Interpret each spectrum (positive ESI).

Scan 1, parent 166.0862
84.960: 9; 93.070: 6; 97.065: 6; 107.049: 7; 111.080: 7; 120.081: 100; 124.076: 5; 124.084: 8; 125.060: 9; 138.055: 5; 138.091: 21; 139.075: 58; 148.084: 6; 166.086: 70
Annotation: Ion C9H12NO2+, likely [M+H]+ of C9H11NO2; structure open. Estimated probability 1.00. Eluted at 4.2 min.
Peak formulas, by exact mass: m/z 93.070 C7H9+ (loss of C2H3NO2) | m/z 97.065 C6H9O+ (loss of C3H3NO) | m/z 107.049 C7H7O+ (loss of C2H5NO) | m/z 111.080 C7H11O+ (loss of C2HNO) | m/z 120.081 C8H10N+ (loss of CH2O2) | m/z 124.076 C7H10NO+ (loss of C2H2O) | m/z 125.060 C7H9O2+ (loss of C2H3N) | m/z 138.055 C7H8NO2+ (loss of C2H4) | m/z 138.091 C8H12NO+ (loss of CO) | m/z 139.075 C8H11O2+ (loss of HCN) | m/z 166.086 C9H12NO2+ (precursor)
Chance of each structure for C9H11NO2 [M+H]+: Phenylalanine, NC(Cc1ccccc1)C(=O)O: 44% | none of these: 56%

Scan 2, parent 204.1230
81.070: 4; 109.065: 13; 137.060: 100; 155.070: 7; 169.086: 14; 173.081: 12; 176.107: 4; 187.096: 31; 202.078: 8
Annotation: Composition C9H18NO4+; not identified further. Estimated probability 1.00. Eluted at 4.5 min.
Peak formulas, by exact mass: m/z 81.070 C6H9+ | m/z 109.065 C7H9O+ (loss of C2H9NO3) | m/z 137.060 C8H9O2+ (loss of CH9NO2) | m/z 155.070 C8H11O3+ (loss of CH7NO) | m/z 169.086 C9H13O3+ (loss of H2O + NH3) | m/z 173.081 C8H13O4+ (loss of CH5N) | m/z 187.096 C9H15O4+ (loss of NH3)

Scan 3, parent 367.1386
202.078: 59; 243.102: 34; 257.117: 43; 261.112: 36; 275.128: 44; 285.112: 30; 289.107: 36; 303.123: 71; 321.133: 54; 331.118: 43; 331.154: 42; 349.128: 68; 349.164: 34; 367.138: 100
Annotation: Ion C18H23O8+, likely [M+H]+ of C18H22O8; structure open. Estimated probability 0.87. Eluted at 4.5 min.
Peak formulas, by exact mass: m/z 243.102 C15H15O3+ | m/z 257.117 C16H17O3+ | m/z 261.112 C15H17O4+ | m/z 275.128 C16H19O4+ (loss of C2H4O4) | m/z 285.112 C17H17O4+ (loss of CH6O4) | m/z 289.107 C16H17O5+ (loss of C2H6O3) | m/z 303.123 C17H19O5+ (loss of CH2O2 + H2O) | m/z 321.133 C17H21O6+ (loss of CH2O2) | m/z 331.118 C18H19O6+ (loss of 2 H2O) | m/z 349.128 C18H21O7+ (loss of H2O) | m/z 367.138 C18H23O8+ (precursor)

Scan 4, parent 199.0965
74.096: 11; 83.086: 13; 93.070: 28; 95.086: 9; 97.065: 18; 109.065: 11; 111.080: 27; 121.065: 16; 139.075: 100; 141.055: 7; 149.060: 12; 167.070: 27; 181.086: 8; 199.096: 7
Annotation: Ion C10H15O4+, likely [M+H]+ of C10H14O4; structure open. Estimated probability 0.84. Eluted at 4.4 min.
Peak formulas, by exact mass: m/z 83.086 C6H11+ | m/z 93.070 C7H9+ | m/z 95.086 C7H11+ | m/z 97.065 C6H9O+ | m/z 109.065 C7H9O+ (loss of C3H6O3) | m/z 111.080 C7H11O+ (loss of C3H4O3) | m/z 121.065 C8H9O+ (loss of C2H6O3) | m/z 139.075 C8H11O2+ (loss of C2H4O2) | m/z 141.055 C7H9O3+ (loss of C3H6O) | m/z 149.060 C9H9O2+ (loss of CH6O2) | m/z 167.070 C9H11O3+ (loss of CH4O) | m/z 181.086 C10H13O3+ (loss of H2O) | m/z 199.096 C10H15O4+ (precursor)

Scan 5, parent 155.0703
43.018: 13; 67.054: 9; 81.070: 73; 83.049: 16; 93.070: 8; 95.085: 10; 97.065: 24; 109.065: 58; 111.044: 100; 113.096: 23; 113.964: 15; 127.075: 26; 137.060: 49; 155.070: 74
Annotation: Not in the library, but it fragments like 2-(hydroxymethyl)benzoic acid (O=C(O)c1ccccc1CO) offset by +2.0157 = +H2. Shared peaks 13, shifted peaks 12. Ion C8H11O3+, neutral C8H10O3. The formula is firmer than the structure. Eluted at 4.4 min.
Peak formulas, by exact mass: m/z 67.054 C5H7+ (loss of C3H4O3) | m/z 81.070 C6H9+ (loss of C2H2O3) | m/z 83.049 C5H7O+ (loss of C3H4O2) | m/z 93.070 C7H9+ (loss of CH2O3) | m/z 97.065 C6H9O+ (loss of C2H2O2) | m/z 109.065 C7H9O+ (loss of CH2O2) | m/z 111.044 C6H7O2+ (loss of C2H4O) | m/z 127.075 C7H11O2+ (loss of CO) | m/z 137.060 C8H9O2+ (loss of H2O) | m/z 155.070 C8H11O3+ (precursor)

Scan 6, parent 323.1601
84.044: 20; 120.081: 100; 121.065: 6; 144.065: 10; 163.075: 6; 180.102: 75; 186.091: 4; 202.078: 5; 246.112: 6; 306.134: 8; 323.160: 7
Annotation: Composition C16H23N2O5+; not identified further. Likely class: Carboxylic acids and derivatives. Estimated probability 1.00. Eluted at 4.2 min.
Peak formulas, by exact mass: m/z 84.044 C4H6NO+ | m/z 120.081 C8H10N+ | m/z 121.065 C8H9O+ | m/z 144.065 C6H10NO3+ | m/z 163.075 C10H11O2+ | m/z 180.102 C10H14NO2+ | m/z 186.091 C12H12NO+ | m/z 246.112 C14H16NO3+ (loss of C2H7NO2) | m/z 306.134 C16H20NO5+ (loss of NH3) | m/z 323.160 C16H23N2O5+ (precursor)

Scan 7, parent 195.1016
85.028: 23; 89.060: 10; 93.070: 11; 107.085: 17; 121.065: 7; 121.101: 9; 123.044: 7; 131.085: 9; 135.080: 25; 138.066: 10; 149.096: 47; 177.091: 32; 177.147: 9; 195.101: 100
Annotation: Composition C11H15O3+; not identified further. Estimated probability 1.00. Eluted at 4.4 min.
Peak formulas, by exact mass: m/z 85.028 C4H5O2+ | m/z 93.070 C7H9+ | m/z 107.085 C8H11+ (loss of C3H4O3) | m/z 121.065 C8H9O+ (loss of C3H6O2) | m/z 123.044 C7H7O2+ (loss of C4H8O) | m/z 131.085 C10H11+ (loss of CH2O2 + H2O) | m/z 135.080 C9H11O+ (loss of C2H4O2) | m/z 149.096 C10H13O+ (loss of CH2O2) | m/z 177.091 C11H13O2+ (loss of H2O) | m/z 195.101 C11H15O3+ (precursor)

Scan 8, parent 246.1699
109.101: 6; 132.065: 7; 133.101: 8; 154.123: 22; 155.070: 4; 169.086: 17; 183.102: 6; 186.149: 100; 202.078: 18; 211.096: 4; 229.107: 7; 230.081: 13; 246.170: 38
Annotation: Composition C12H24NO4+; not identified further. Likely class: Carboxylic acids and derivatives. Estimated probability 1.00. Eluted at 4.1 min.
Peak formulas, by exact mass: m/z 109.101 C8H13+ | m/z 132.065 C5H10NO3+ | m/z 133.101 C10H13+ | m/z 154.123 C9H16NO+ (loss of C3H8O3) | m/z 169.086 C9H13O3+ (loss of C3H11NO) | m/z 183.102 C10H15O3+ (loss of C2H9NO) | m/z 186.149 C10H20NO2+ (loss of C2H4O2) | m/z 246.170 C12H24NO4+ (precursor)

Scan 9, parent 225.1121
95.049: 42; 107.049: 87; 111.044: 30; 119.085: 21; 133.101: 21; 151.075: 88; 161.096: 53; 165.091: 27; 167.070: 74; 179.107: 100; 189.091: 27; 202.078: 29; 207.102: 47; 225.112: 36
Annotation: Composition C12H17O4+; not identified further. Estimated probability 1.00. Eluted at 4.4 min.
Peak formulas, by exact mass: m/z 95.049 C6H7O+ | m/z 107.049 C7H7O+ | m/z 111.044 C6H7O2+ | m/z 119.085 C9H11+ | m/z 133.101 C10H13+ (loss of C2H4O4) | m/z 151.075 C9H11O2+ (loss of C3H6O2) | m/z 161.096 C11H13O+ (loss of CH2O2 + H2O) | m/z 165.091 C10H13O2+ (loss of C2H4O2) | m/z 167.070 C9H11O3+ (loss of C3H6O) | m/z 179.107 C11H15O2+ (loss of CH2O2) | m/z 189.091 C12H13O2+ (loss of 2 H2O) | m/z 207.102 C12H15O3+ (loss of H2O) | m/z 225.112 C12H17O4+ (precursor)

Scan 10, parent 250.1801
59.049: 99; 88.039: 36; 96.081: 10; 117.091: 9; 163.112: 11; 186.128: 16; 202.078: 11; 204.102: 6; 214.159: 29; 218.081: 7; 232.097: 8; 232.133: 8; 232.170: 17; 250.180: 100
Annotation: Ion C15H24NO2+, likely [M+H]+ of C15H23NO2; structure open. Estimated probability 0.94. Eluted at 4.3 min.
Peak formulas, by exact mass: m/z 59.049 C3H7O+ | m/z 88.039 C3H6NO2+ | m/z 96.081 C6H10N+ | m/z 117.091 C6H13O2+ | m/z 163.112 C11H15O+ (loss of C4H9NO) | m/z 186.128 C13H16N+ (loss of C2H8O2) | m/z 214.159 C15H20N+ (loss of 2 H2O) | m/z 232.170 C15H22NO+ (loss of H2O) | m/z 250.180 C15H24NO2+ (precursor)

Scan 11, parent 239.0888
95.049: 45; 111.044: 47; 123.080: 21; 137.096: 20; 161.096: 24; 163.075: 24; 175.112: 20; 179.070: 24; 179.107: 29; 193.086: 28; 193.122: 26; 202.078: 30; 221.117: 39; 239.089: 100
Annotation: Composition C10H16NaO5+; not identified further. This ion alone may not settle the call. Estimated probability 0.96. Eluted at 4.2 min.
Peak formulas, by exact mass: m/z 95.049 C6H7O+ | m/z 111.044 C6H7O2+ | m/z 163.075 C10H11O2+ (loss of H5NaO3) | m/z 179.070 C10H11O3+ (loss of H5NaO2) | m/z 239.089 C10H16NaO5+ (precursor)

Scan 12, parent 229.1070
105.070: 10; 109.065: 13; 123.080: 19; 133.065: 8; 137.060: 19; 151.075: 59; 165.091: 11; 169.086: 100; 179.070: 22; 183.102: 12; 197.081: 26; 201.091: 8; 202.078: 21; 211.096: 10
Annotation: Ion C11H17O5+, likely [M+H]+ of C11H16O5; structure open. Estimated probability 0.96. Eluted at 4.2 min.
Peak formulas, by exact mass: m/z 105.070 C8H9+ | m/z 109.065 C7H9O+ | m/z 133.065 C9H9O+ (loss of C2H8O4) | m/z 137.060 C8H9O2+ (loss of C3H8O3) | m/z 151.075 C9H11O2+ (loss of C2H6O3) | m/z 165.091 C10H13O2+ (loss of CH2O2 + H2O) | m/z 169.086 C9H13O3+ (loss of C2H4O2) | m/z 179.070 C10H11O3+ (loss of CH6O2) | m/z 183.102 C10H15O3+ (loss of CH2O2) | m/z 197.081 C10H13O4+ (loss of CH4O) | m/z 211.096 C11H15O4+ (loss of H2O)

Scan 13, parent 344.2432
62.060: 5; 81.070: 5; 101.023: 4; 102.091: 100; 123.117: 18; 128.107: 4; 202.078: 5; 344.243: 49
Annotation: Ion C18H34NO5+, likely [M+H]+ of C18H33NO5; structure open. Likely class: Fatty Acyls. Estimated probability 0.98. Eluted at 4.5 min.
Peak formulas, by exact mass: m/z 62.060 C2H8NO+ | m/z 81.070 C6H9+ | m/z 101.023 C4H5O3+ | m/z 102.091 C5H12NO+ | m/z 123.117 C9H15+ | m/z 128.107 C7H14NO+ | m/z 344.243 C18H34NO5+ (precursor)
Chance of each structure for C18H33NO5 [M+H]+: CCCOC(=O)CCC(=O)OC1CC(C)(C)N(CCO)C(C)(C)C1 (in silico): 7% | CC(C)OC(=O)CCC(=O)OC1CC(C)(C)N(CCO)C(C)(C)C1 (in silico): 4% | none of these: 89%

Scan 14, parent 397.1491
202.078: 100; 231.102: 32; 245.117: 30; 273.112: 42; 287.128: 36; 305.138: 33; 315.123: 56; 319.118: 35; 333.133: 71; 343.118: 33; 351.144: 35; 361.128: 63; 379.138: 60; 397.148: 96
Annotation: Ion C19H25O9+, likely [M+H]+ of C19H24O9; structure open. Estimated probability 0.92. Eluted at 4.1 min.
Peak formulas, by exact mass: m/z 231.102 C14H15O3+ | m/z 245.117 C15H17O3+ | m/z 273.112 C16H17O4+ | m/z 287.128 C17H19O4+ | m/z 305.138 C17H21O5+ (loss of C2H4O4) | m/z 315.123 C18H19O5+ (loss of CH6O4) | m/z 319.118 C17H19O6+ (loss of C2H6O3) | m/z 333.133 C18H21O6+ (loss of CH2O2 + H2O) | m/z 343.118 C19H19O6+ (loss of 3 H2O) | m/z 351.144 C18H23O7+ (loss of CH2O2) | m/z 361.128 C19H21O7+ (loss of 2 H2O) | m/z 379.138 C19H23O8+ (loss of H2O) | m/z 397.148 C19H25O9+ (precursor)

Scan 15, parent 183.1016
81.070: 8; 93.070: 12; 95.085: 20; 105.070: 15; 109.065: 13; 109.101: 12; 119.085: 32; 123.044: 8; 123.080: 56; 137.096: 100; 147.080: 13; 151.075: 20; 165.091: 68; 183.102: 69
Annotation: Composition C10H15O3+; not identified further. Estimated probability 1.00. Eluted at 4.4 min.
Peak formulas, by exact mass: m/z 81.070 C6H9+ | m/z 93.070 C7H9+ (loss of C3H6O3) | m/z 95.085 C7H11+ (loss of C3H4O3) | m/z 105.070 C8H9+ (loss of C2H6O3) | m/z 109.065 C7H9O+ (loss of C3H6O2) | m/z 109.101 C8H13+ (loss of C2H2O3) | m/z 119.085 C9H11+ (loss of CH2O2 + H2O) | m/z 123.044 C7H7O2+ (loss of C3H8O) | m/z 147.080 C10H11O+ (loss of 2 H2O) | m/z 151.075 C9H11O2+ (loss of CH4O) | m/z 165.091 C10H13O2+ (loss of H2O) | m/z 183.102 C10H15O3+ (precursor)

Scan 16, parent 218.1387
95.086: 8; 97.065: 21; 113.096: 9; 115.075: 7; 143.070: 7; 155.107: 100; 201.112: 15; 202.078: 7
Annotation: Composition C10H20NO4+; not identified further. Estimated probability 1.00. Eluted at 4.1 min.
Peak formulas, by exact mass: m/z 95.086 C7H11+ | m/z 97.065 C6H9O+ | m/z 113.096 C7H13O+ | m/z 115.075 C6H11O2+ | m/z 143.070 C7H11O3+ (loss of C3H9NO) | m/z 155.107 C9H15O2+ (loss of CH5NO2) | m/z 201.112 C10H17O4+ (loss of NH3)

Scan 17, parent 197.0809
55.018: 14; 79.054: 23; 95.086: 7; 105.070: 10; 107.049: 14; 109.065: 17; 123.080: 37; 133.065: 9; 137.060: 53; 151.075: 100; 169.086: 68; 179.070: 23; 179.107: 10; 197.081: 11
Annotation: Composition C10H13O4+; not identified further. Estimated probability 1.00. Eluted at 4.2 min.
Peak formulas, by exact mass: m/z 55.018 C3H3O+ | m/z 79.054 C6H7+ | m/z 95.086 C7H11+ | m/z 105.070 C8H9+ (loss of C2H4O4) | m/z 107.049 C7H7O+ (loss of C3H6O3) | m/z 109.065 C7H9O+ (loss of C3H4O3) | m/z 133.065 C9H9O+ (loss of CH2O2 + H2O) | m/z 137.060 C8H9O2+ (loss of C2H4O2) | m/z 151.075 C9H11O2+ (loss of CH2O2) | m/z 169.086 C9H13O3+ (loss of CO) | m/z 179.070 C10H11O3+ (loss of H2O) | m/z 197.081 C10H13O4+ (precursor)

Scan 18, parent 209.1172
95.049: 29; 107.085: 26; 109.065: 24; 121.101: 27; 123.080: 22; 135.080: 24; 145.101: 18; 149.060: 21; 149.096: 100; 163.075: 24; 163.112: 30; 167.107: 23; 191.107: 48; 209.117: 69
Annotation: Composition C12H17O3+; not identified further. Estimated probability 1.00. Eluted at 4.3 min.
Peak formulas, by exact mass: m/z 95.049 C6H7O+ | m/z 107.085 C8H11+ | m/z 109.065 C7H9O+ | m/z 135.080 C9H11O+ (loss of C3H6O2) | m/z 145.101 C11H13+ (loss of CH2O2 + H2O) | m/z 149.060 C9H9O2+ (loss of C3H8O) | m/z 149.096 C10H13O+ (loss of C2H4O2) | m/z 163.075 C10H11O2+ (loss of C2H6O) | m/z 163.112 C11H15O+ (loss of CH2O2) | m/z 167.107 C10H15O2+ (loss of C2H2O) | m/z 191.107 C12H15O2+ (loss of H2O) | m/z 209.117 C12H17O3+ (precursor)

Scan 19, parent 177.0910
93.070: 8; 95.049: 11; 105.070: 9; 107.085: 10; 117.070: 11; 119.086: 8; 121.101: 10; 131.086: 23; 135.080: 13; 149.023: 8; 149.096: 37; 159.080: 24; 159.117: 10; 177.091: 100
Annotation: Composition C11H13O2+; not identified further. Estimated probability 1.00. Eluted at 4.4 min.
Peak formulas, by exact mass: m/z 93.070 C7H9+ (loss of C4H4O2) | m/z 95.049 C6H7O+ (loss of C5H6O) | m/z 105.070 C8H9+ (loss of C3H4O2) | m/z 107.085 C8H11+ (loss of C3H2O2) | m/z 117.070 C9H9+ (loss of C2H4O2) | m/z 119.086 C9H11+ (loss of C2H2O2) | m/z 131.086 C10H11+ (loss of CH2O2) | m/z 135.080 C9H11O+ (loss of C2H2O) | m/z 149.096 C10H13O+ (loss of CO) | m/z 159.080 C11H11O+ (loss of H2O) | m/z 177.091 C11H13O2+ (precursor)

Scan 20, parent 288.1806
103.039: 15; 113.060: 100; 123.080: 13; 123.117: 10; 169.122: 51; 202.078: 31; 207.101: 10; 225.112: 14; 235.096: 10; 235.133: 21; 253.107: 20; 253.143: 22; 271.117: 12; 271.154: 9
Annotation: Ion C14H26NO5+, likely [M+NH4]+ of C14H22O5; structure open. Estimated probability 0.94. Eluted at 4.4 min.
Peak formulas, by exact mass: m/z 103.039 C4H7O3+ | m/z 113.060 C6H9O2+ | m/z 123.117 C9H15+ | m/z 169.122 C10H17O2+ | m/z 207.101 C12H15O3+ (loss of C2H11NO2) | m/z 225.112 C12H17O4+ (loss of C2H9NO) | m/z 235.133 C14H19O3+ (loss of 2 H2O + NH3) | m/z 253.143 C14H21O4+ (loss of H2O + NH3) | m/z 271.154 C14H23O5+ (loss of NH3)

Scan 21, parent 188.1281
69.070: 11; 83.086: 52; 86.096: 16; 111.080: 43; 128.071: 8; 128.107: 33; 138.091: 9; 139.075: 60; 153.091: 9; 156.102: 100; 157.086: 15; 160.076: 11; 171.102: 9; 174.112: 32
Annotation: Ion C9H18NO3+, likely [M+H]+ of C9H17NO3; structure open. Likely class: Fatty Acyls. Estimated probability 0.90. Eluted at 4.3 min.
Peak formulas, by exact mass: m/z 69.070 C5H9+ | m/z 83.086 C6H11+ | m/z 86.096 C5H12N+ | m/z 111.080 C7H11O+ (loss of C2H7NO2) | m/z 128.071 C6H10NO2+ (loss of C3H8O) | m/z 128.107 C7H14NO+ (loss of C2H4O2) | m/z 138.091 C8H12NO+ (loss of CH6O2) | m/z 139.075 C8H11O2+ (loss of CH7NO) | m/z 153.091 C9H13O2+ (loss of H2O + NH3) | m/z 156.102 C8H14NO2+ (loss of CH4O) | m/z 157.086 C8H13O3+ (loss of CH5N) | m/z 171.102 C9H15O3+ (loss of NH3) | m/z 174.112 C8H16NO3+ (loss of CH2)
Chance of each structure for C9H17NO3 [M+H]+: methyl 8-amino-8-oxooctanoate, COC(=O)CCCCCCC(N)=O: 35% | 9-amino-9-oxononanoic acid, NC(=O)CCCCCCCC(=O)O: 4% | none of these: 61%

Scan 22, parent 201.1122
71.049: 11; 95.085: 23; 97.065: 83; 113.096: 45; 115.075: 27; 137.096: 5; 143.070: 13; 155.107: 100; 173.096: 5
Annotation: Composition C10H17O4+; not identified further. Estimated probability 0.99. Possibly an in-source product of scan 16. Eluted at 4.1 min.
Peak formulas, by exact mass: m/z 71.049 C4H7O+ | m/z 95.085 C7H11+ | m/z 97.065 C6H9O+ | m/z 113.096 C7H13O+ (loss of C3H4O3) | m/z 115.075 C6H11O2+ (loss of C4H6O2) | m/z 143.070 C7H11O3+ (loss of C3H6O) | m/z 155.107 C9H15O2+ (loss of CH2O2)

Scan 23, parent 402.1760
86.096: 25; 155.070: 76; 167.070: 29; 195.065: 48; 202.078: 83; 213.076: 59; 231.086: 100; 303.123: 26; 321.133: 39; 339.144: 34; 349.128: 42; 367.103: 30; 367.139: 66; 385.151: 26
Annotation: Composition C18H28NO9+; not identified further. Estimated probability 1.00. Eluted at 4.2 min.
Peak formulas, by exact mass: m/z 155.070 C8H11O3+ | m/z 167.070 C9H11O3+ | m/z 195.065 C10H11O4+ | m/z 213.076 C10H13O5+ | m/z 231.086 C10H15O6+ | m/z 303.123 C17H19O5+ (loss of CH9NO4) | m/z 321.133 C17H21O6+ (loss of CH7NO3) | m/z 339.144 C17H23O7+ (loss of CH5NO2) | m/z 349.128 C18H21O7+ (loss of 2 H2O + NH3) | m/z 367.139 C18H23O8+ (loss of H2O + NH3)

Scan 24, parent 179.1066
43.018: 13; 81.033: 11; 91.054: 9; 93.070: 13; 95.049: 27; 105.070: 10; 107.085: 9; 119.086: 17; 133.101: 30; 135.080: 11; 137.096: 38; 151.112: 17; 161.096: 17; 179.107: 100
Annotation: Composition C11H15O2+; not identified further. Possibly formed in the source. Estimated probability 1.00. Eluted at 4.5 min.
Peak formulas, by exact mass: m/z 43.018 C2H3O+ | m/z 81.033 C5H5O+ (loss of C6H10O) | m/z 91.054 C7H7+ (loss of C4H8O2) | m/z 93.070 C7H9+ (loss of C4H6O2) | m/z 95.049 C6H7O+ (loss of C5H8O) | m/z 105.070 C8H9+ (loss of C3H6O2) | m/z 107.085 C8H11+ (loss of C3H4O2) | m/z 119.086 C9H11+ (loss of C2H4O2) | m/z 133.101 C10H13+ (loss of CH2O2) | m/z 135.080 C9H11O+ (loss of C2H4O) | m/z 151.112 C10H15O+ (loss of CO) | m/z 161.096 C11H13O+ (loss of H2O) | m/z 179.107 C11H15O2+ (precursor)

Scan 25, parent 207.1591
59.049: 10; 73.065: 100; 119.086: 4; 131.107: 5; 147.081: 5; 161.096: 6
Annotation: Ion C10H23O4+, likely [M+H]+ of C10H22O4; structure open. Likely class: Organooxygen compounds. Estimated probability 0.95. Eluted at 4.3 min.
Peak formulas, by exact mass: m/z 59.049 C3H7O+ | m/z 73.065 C4H9O+ | m/z 119.086 C9H11+ (loss of CH12O4) | m/z 131.107 C7H15O2+ (loss of C3H8O2)
Chance of each structure for C10H22O4 [M+H]+: COCC(C)OCC(C)OCC(C)O: 44% | 2-[2-(2-methoxypropoxy)propoxy]propan-1-ol, COC(C)COC(C)COC(C)CO: 4% | none of these: 52%

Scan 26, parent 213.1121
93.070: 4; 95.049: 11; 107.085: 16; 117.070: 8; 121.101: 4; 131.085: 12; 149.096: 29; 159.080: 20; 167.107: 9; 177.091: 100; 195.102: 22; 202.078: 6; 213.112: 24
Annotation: Composition C11H17O4+; not identified further. Estimated probability 1.00. Eluted at 4.4 min.
Peak formulas, by exact mass: m/z 93.070 C7H9+ | m/z 95.049 C6H7O+ | m/z 107.085 C8H11+ | m/z 117.070 C9H9+ (loss of C2H8O4) | m/z 131.085 C10H11+ (loss of CH6O4) | m/z 149.096 C10H13O+ (loss of CH2O2 + H2O) | m/z 159.080 C11H11O+ (loss of 3 H2O) | m/z 167.107 C10H15O2+ (loss of CH2O2) | m/z 177.091 C11H13O2+ (loss of 2 H2O) | m/z 195.102 C11H15O3+ (loss of H2O) | m/z 213.112 C11H17O4+ (precursor)

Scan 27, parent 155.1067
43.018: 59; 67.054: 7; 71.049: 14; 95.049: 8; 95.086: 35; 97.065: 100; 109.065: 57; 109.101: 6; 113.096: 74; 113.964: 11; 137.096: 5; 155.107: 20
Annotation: Composition C9H15O2+; not identified further. Estimated probability 1.00. Eluted at 4.1 min.
Peak formulas, by exact mass: m/z 43.018 C2H3O+ | m/z 67.054 C5H7+ (loss of C4H8O2) | m/z 71.049 C4H7O+ (loss of C5H8O) | m/z 95.049 C6H7O+ (loss of C3H8O) | m/z 95.086 C7H11+ (loss of C2H4O2) | m/z 97.065 C6H9O+ (loss of C3H6O) | m/z 109.065 C7H9O+ (loss of C2H6O) | m/z 109.101 C8H13+ (loss of CH2O2) | m/z 113.096 C7H13O+ (loss of C2H2O) | m/z 155.107 C9H15O2+ (precursor)

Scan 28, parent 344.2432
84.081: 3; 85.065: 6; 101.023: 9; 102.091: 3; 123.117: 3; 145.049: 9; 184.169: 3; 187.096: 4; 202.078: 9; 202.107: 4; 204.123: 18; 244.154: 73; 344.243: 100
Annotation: Ion C18H34NO5+, likely [M+H]+ of C18H33NO5; structure open. Likely class: Fatty Acyls. Estimated probability 0.97. Eluted at 4.1 min.
Peak formulas, by exact mass: m/z 84.081 C5H10N+ | m/z 85.065 C5H9O+ | m/z 101.023 C4H5O3+ | m/z 102.091 C5H12NO+ | m/z 123.117 C9H15+ | m/z 145.049 C6H9O4+ | m/z 184.169 C11H22NO+ | m/z 187.096 C9H15O4+ | m/z 202.107 C9H16NO4+ | m/z 204.123 C9H18NO4+ | m/z 244.154 C12H22NO4+ | m/z 344.243 C18H34NO5+ (precursor)
Chance of each structure for C18H33NO5 [M+H]+: CC(C)OC(=O)CCC(=O)OCCN1C(C)(C)CC(O)CC1(C)C (in silico): 8% | COC(C)C(=O)CCC(=O)OCCN1C(C)(C)CC(O)CC1(C)C: 6% | CCCOC(=O)CCC(=O)OCCN1C(C)(C)CC(O)CC1(C)C (in silico): 4% | none of these: 82%

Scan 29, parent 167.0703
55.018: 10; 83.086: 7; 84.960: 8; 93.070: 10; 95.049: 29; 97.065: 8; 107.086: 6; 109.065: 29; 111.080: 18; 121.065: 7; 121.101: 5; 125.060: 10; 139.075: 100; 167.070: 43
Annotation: Composition C9H11O3+; not identified further. Estimated probability 1.00. May be an in-source fragment of scan 23. Eluted at 4.2 min.
Peak formulas, by exact mass: m/z 55.018 C3H3O+ | m/z 83.086 C6H11+ (loss of C3O3) | m/z 93.070 C7H9+ (loss of C2H2O3) | m/z 95.049 C6H7O+ (loss of C3H4O2) | m/z 97.065 C6H9O+ (loss of C3H2O2) | m/z 109.065 C7H9O+ (loss of C2H2O2) | m/z 111.080 C7H11O+ (loss of C2O2) | m/z 121.065 C8H9O+ (loss of CH2O2) | m/z 125.060 C7H9O2+ (loss of C2H2O) | m/z 139.075 C8H11O2+ (loss of CO) | m/z 167.070 C9H11O3+ (precursor)

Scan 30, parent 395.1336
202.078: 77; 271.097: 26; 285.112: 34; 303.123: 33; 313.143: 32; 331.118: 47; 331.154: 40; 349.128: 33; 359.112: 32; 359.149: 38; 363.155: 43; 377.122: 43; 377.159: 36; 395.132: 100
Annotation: Composition C19H23O9+; not identified further. Estimated probability 0.99. Eluted at 4.2 min.
Peak formulas, by exact mass: m/z 271.097 C16H15O4+ | m/z 285.112 C17H17O4+ | m/z 303.123 C17H19O5+ (loss of C2H4O4) | m/z 331.118 C18H19O6+ (loss of CH2O2 + H2O) | m/z 349.128 C18H21O7+ (loss of CH2O2) | m/z 359.112 C19H19O7+ (loss of 2 H2O) | m/z 377.122 C19H21O8+ (loss of H2O) | m/z 395.132 C19H23O9+ (precursor)

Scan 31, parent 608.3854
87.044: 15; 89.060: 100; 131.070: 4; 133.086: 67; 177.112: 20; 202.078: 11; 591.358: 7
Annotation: Tentative: HO-PEG13-OH (C26H54O14, [M+NH4]+), OCCOCCOCCOCCOCCOCCOCCOCCOCCOCCOCCOCCOCCO, or a close isomer. Eluted at 4.1 min.
Peak formulas, by exact mass: m/z 87.044 C4H7O2+ | m/z 89.060 C4H9O2+ | m/z 133.086 C6H13O3+ | m/z 177.112 C8H17O4+

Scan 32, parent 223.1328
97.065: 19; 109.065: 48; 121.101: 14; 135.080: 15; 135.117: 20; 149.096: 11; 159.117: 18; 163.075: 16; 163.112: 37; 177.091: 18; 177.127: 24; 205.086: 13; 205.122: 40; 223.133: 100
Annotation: Composition C13H19O3+; not identified further. Estimated probability 1.00. Eluted at 4.1 min.
Peak formulas, by exact mass: m/z 97.065 C6H9O+ | m/z 109.065 C7H9O+ | m/z 135.080 C9H11O+ (loss of C4H8O2) | m/z 135.117 C10H15+ (loss of C3H4O3) | m/z 149.096 C10H13O+ (loss of C3H6O2) | m/z 159.117 C12H15+ (loss of CH2O2 + H2O) | m/z 163.075 C10H11O2+ (loss of C3H8O) | m/z 163.112 C11H15O+ (loss of C2H4O2) | m/z 177.091 C11H13O2+ (loss of C2H6O) | m/z 177.127 C12H17O+ (loss of CH2O2) | m/z 205.122 C13H17O2+ (loss of H2O) | m/z 223.133 C13H19O3+ (precursor)

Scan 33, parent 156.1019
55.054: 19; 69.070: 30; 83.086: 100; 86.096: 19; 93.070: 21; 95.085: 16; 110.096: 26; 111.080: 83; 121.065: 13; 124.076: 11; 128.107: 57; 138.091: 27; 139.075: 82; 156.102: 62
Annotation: Composition C8H14NO2+; not identified further. Estimated probability 1.00. Eluted at 4.3 min.
Peak formulas, by exact mass: m/z 55.054 C4H7+ | m/z 69.070 C5H9+ (loss of C3H5NO2) | m/z 83.086 C6H11+ (loss of C2H3NO2) | m/z 86.096 C5H12N+ (loss of C3H2O2) | m/z 93.070 C7H9+ (loss of CH5NO2) | m/z 95.085 C7H11+ (loss of CH3NO2) | m/z 110.096 C7H12N+ (loss of CH2O2) | m/z 111.080 C7H11O+ (loss of CH3NO) | m/z 121.065 C8H9O+ (loss of H2O + NH3) | m/z 124.076 C7H10NO+ (loss of CH4O) | m/z 128.107 C7H14NO+ (loss of CO) | m/z 138.091 C8H12NO+ (loss of H2O) | m/z 139.075 C8H11O2+ (loss of NH3) | m/z 156.102 C8H14NO2+ (precursor)

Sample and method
MS platform: Orbitrap Exploris 120
Preparation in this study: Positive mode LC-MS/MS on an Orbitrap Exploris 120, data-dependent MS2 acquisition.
Method: positive mode, MS2, Orbitrap Exploris 120
Material: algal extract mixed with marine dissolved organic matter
Dataset: DOM Interlab LCMS Study - Lab 19
Tags: Marine DOM, Algal Extract, Interlab LCMS Study
